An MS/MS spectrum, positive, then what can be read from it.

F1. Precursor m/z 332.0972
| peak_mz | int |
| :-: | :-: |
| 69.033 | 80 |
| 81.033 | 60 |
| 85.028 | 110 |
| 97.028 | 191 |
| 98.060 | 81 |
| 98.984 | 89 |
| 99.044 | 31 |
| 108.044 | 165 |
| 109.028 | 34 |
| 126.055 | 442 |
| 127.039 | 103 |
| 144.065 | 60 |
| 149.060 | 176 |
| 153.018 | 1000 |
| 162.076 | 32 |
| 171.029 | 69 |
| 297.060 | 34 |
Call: Composition C13H18NO9+; not identified further. Confidence 0.97. Observed at 1.4 min.
Assigned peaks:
  171.029 C7H7O5+
  153.018 C7H5O4+
  149.060 C9H9O2+
  144.065 C6H10NO3+
  127.039 C6H7O3+
  126.055 C6H8NO2+
  108.044 C6H6NO+
  98.060 C5H8NO+
  97.028 C5H5O2+
  85.028 C4H5O2+
  81.033 C5H5O+
  69.033 C4H5O+

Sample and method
Listed for the study as a whole: Aspergillaceae sp., Meruliaceae sp.
MS platform: Q Exactive Plus
Study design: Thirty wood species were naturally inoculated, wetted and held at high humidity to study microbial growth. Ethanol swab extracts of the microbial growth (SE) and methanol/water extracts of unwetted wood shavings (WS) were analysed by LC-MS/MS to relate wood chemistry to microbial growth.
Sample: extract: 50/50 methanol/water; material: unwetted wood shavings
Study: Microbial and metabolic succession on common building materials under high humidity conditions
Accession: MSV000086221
